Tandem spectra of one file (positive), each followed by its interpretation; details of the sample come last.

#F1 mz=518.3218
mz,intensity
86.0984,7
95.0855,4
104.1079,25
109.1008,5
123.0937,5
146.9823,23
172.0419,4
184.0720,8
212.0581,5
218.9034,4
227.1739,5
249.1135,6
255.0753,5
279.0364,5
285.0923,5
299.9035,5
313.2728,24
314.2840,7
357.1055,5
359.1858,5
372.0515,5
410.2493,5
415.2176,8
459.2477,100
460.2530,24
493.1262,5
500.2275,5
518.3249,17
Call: [M+Na]+ of LPC 16:0, C24H50NO7P. tR 396 s.
Annotated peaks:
- 95.0855 C7H11+
- 104.1079 C5H14NO+
- 109.1008 C8H13+
- 146.9823 C2H5NaO4P+
- 249.1135 C14H17O4+
- 313.2728 C19H37O3+
- 459.2477 C21H41NaO7P+ (loss of C3H9N)
- 518.3249 C24H50NNaO7P+ (precursor)

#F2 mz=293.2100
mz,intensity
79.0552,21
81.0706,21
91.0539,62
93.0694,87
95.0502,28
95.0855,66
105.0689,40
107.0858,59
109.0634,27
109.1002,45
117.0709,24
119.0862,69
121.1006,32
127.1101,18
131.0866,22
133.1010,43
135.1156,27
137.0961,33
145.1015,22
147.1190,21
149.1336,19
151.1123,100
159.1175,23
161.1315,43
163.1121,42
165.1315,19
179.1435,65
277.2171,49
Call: Best ion formula, uncertain: C18H29O3+. tR 414 s.
Annotated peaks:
- 79.0552 C6H7+
- 81.0706 C6H9+
- 91.0539 C7H7+
- 93.0694 C7H9+
- 95.0502 C6H7O+
- 95.0855 C7H11+
- 105.0689 C8H9+
- 107.0858 C8H11+
- 109.0634 C7H9O+
- 109.1002 C8H13+
- 117.0709 C9H9+
- 119.0862 C9H11+
- 121.1006 C9H13+
- 131.0866 C10H11+
- 133.1010 C10H13+
- 135.1156 C10H15+
- 137.0961 C9H13O+
- 145.1015 C11H13+
- 149.1336 C11H17+
- 151.1123 C10H15O+
- 159.1175 C12H15+
- 161.1315 C12H17+
- 163.1121 C11H15O+
- 179.1435 C12H19O+

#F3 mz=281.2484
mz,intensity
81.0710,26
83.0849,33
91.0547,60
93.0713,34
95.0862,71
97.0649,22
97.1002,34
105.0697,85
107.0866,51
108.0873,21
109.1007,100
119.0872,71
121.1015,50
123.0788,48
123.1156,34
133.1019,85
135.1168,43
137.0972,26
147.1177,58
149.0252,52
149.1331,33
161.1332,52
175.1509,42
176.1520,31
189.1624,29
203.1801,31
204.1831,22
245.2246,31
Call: Composition C18H33O2+; not identified further. Class: Fatty Acyls. tR 496 s.
Annotated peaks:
- 81.0710 C6H9+
- 83.0849 C6H11+
- 91.0547 C7H7+
- 93.0713 C7H9+
- 95.0862 C7H11+
- 97.0649 C6H9O+
- 97.1002 C7H13+
- 105.0697 C8H9+
- 107.0866 C8H11+
- 109.1007 C8H13+
- 119.0872 C9H11+
- 121.1015 C9H13+
- 123.1156 C9H15+
- 133.1019 C10H13+
- 135.1168 C10H15+
- 137.0972 C9H13O+
- 147.1177 C11H15+
- 149.1331 C11H17+
- 203.1801 C15H23+ (loss of C3H10O2)
- 245.2246 C18H29+ (loss of 2 H2O)

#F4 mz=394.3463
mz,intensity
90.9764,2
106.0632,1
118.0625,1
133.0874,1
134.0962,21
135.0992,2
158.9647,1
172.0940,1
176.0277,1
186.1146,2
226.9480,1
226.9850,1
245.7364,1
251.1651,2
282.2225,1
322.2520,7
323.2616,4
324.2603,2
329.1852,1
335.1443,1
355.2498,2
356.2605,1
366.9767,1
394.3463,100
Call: C28H44N+; most likely C28H43N as [M+H]+. No structure assigned. Class: Benzene and substituted derivatives. tR 605 s.
Chance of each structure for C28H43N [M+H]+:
- 0.30 DODPA, CC(C)(C)CC(C)(C)c1ccc(Nc2ccc(C(C)(C)CC(C)(C)C)cc2)cc1
- 0.07 CCC(C)CC(C)(C)c1ccc(Nc2ccc(C(C)(C)CC(C)(C)C)cc2)cc1
- 0.63 none of these
Annotated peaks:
- 134.0962 C9H12N+
- 282.2225 C20H28N+
- 322.2520 C23H32N+ (loss of C5H12)
- 394.3463 C28H44N+ (precursor)

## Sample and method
Source: Homo sapiens
Instrument: maXis
Method: RPLC positive mode, maXis impact HD
Material: breast milk
Title: human breast milk metabolomics (positive mode)
